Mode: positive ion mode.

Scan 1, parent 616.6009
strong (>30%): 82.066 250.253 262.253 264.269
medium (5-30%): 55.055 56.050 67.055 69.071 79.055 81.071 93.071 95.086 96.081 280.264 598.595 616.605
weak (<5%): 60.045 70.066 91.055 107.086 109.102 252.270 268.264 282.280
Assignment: The ion is C41H78NO2+. Confidence 0.99. RT = 4.9 min.
Fragment ions: 55.055: C4H7+; 56.050: C3H6N+; 67.055: C5H7+; 69.071: C5H9+; 79.055: C6H7+; 81.071: C6H9+; 82.066: C5H8N+; 93.071: C7H9+; 95.086: C7H11+; 96.081: C6H10N+; 250.253: C17H32N+; 262.253: C18H32N+; 264.269: C18H34N+; 268.264: C17H34NO+; 282.280: C18H36NO+; 598.595: C41H76NO+ loss of H2O; 616.605: precursor

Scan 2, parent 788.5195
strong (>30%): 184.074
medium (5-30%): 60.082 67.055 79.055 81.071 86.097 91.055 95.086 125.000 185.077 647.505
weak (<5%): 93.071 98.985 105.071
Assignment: Precursor ion composition C45H75NO8P+; no structure assigned. RT = 3.7 min.
Fragment ions: 60.082: C3H10N+; 67.055: C5H7+; 79.055: C6H7+; 81.071: C6H9+; 86.097: C5H12N+; 91.055: C7H7+; 93.071: C7H9+; 95.086: C7H11+; 125.000: C2H6O4P+; 184.074: C5H15NO4P+

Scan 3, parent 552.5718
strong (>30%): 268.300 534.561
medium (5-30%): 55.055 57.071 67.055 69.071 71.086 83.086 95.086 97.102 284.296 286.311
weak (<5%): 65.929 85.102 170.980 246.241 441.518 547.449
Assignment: Ion C36H74NO2+, likely [M+H]+ of C36H73NO2; structure open. Confidence 0.92. RT = 4.9 min.
Candidates for C36H73NO2 [M+H]+, with the chance of each: N-[(2S,3R)-3-hydroxyoctadecan-2-yl]octadecanamide, CCCCCCCCCCCCCCCCCC(=O)NC(C)C(O)CCCCCCCCCCCCCCC (0.30); N-(12-hydroxyoctadecyl)octadecanamide, CCCCCCCCCCCCCCCCCC(=O)NCCCCCCCCCCCC(O)CCCCCC (0.04); something else (0.66)
Fragment ions: 55.055: C4H7+; 57.071: C4H9+; 67.055: C5H7+; 69.071: C5H9+; 71.086: C5H11+; 83.086: C6H11+; 95.086: C7H11+; 97.102: C7H13+; 268.300: C18H38N+; 284.296: C18H38NO+

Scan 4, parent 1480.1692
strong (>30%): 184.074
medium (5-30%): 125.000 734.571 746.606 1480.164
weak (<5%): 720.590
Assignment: No annotation. RT = 4.7 min

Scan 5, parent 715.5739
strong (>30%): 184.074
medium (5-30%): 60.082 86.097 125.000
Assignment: sphingomyelin; SM 35:2;O2; C40H79N2O6P; [M+H]+. RT = 3.6 min.
Fragment ions: 60.082: C3H10N+; 86.097: C5H12N+; 125.000: C2H6O4P+; 184.074: C5H15NO4P+

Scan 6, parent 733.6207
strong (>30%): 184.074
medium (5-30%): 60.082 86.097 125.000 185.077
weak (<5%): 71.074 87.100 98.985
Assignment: [M+H]+ of SM 36:0;O2, C41H85N2O6P (rule-based lipid annotation). RT = 4.1 min.
Fragment ions: 60.082: C3H10N+; 86.097: C5H12N+; 125.000: C2H6O4P+; 184.074: C5H15NO4P+

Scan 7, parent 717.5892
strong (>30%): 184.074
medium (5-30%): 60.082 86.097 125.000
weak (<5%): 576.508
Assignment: sphingomyelin; SM 35:1;O2; C40H81N2O6P; [M+H]+. RT = 3.8 min.
Fragment ions: 60.082: C3H10N+; 86.097: C5H12N+; 125.000: C2H6O4P+; 184.074: C5H15NO4P+

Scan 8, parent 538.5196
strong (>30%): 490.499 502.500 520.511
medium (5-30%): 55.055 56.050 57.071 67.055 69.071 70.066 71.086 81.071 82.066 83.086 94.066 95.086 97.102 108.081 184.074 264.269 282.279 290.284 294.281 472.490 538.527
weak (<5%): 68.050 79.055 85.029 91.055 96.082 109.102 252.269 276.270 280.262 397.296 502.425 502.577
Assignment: Ion C34H68NO3+, likely [M+H]+ of C34H67NO3; structure open. Likely class: Organooxygen compounds. Confidence 0.97. RT = 3.6 min.
Fragment ions: 55.055: C4H7+; 56.050: C3H6N+; 57.071: C4H9+; 67.055: C5H7+; 69.071: C5H9+; 70.066: C4H8N+; 71.086: C5H11+; 79.055: C6H7+; 81.071: C6H9+; 82.066: C5H8N+; 83.086: C6H11+; 85.029: C4H5O2+; 94.066: C6H8N+; 95.086: C7H11+; 96.082: C6H10N+; 97.102: C7H13+; 108.081: C7H10N+; 109.102: C8H13+; 264.269: C18H34N+; 294.281: C19H36NO+; 472.490: C33H62N+ loss of CH6O3; 490.499: C33H64NO+ loss of CH4O2; 502.500: C34H64NO+ loss of 2 H2O; 520.511: C34H66NO2+ loss of H2O; 538.527: precursor

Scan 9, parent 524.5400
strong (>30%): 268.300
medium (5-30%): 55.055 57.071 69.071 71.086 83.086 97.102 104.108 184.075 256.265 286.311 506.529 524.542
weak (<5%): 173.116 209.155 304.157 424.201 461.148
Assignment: Ion C34H70NO2+, likely [M+H]+ of C34H69NO2; structure open. Confidence 0.95. RT = 4.5 min.
Candidates for C34H69NO2 [M+H]+, with the chance of each: N-[(2S,3R)-3-hydroxyoctadecan-2-yl]hexadecanamide, CCCCCCCCCCCCCCCC(=O)NC(C)C(O)CCCCCCCCCCCCCCC (0.30); something else (0.70)
Fragment ions: 55.055: C4H7+; 57.071: C4H9+; 69.071: C5H9+; 71.086: C5H11+; 83.086: C6H11+; 97.102: C7H13+; 104.108: C5H14NO+; 256.265: C16H34NO+; 268.300: C18H38N+; 286.311: C18H40NO+; 524.542: precursor

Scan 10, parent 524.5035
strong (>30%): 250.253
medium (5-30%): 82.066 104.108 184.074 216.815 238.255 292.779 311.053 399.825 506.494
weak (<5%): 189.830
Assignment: Ion C33H66NO3+; neutral C33H65NO3, RDBE 2; structure open. RT = 4.0 min.
Fragment ions: 82.066: C5H8N+; 104.108: C5H14NO+; 238.255: C16H32N+; 250.253: C17H32N+; 506.494: C33H64NO2+ loss of H2O

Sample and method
Species: Mus musculus
Mass spectrometer: Q Exactive Plus
Method: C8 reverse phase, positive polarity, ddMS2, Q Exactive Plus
Material: lung tissue
Treatment: influenza A virus infection
Extract: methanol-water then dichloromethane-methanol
Latitude and longitude as deposited: 35.19 N, 97.44 W
Health: influenza
Dataset: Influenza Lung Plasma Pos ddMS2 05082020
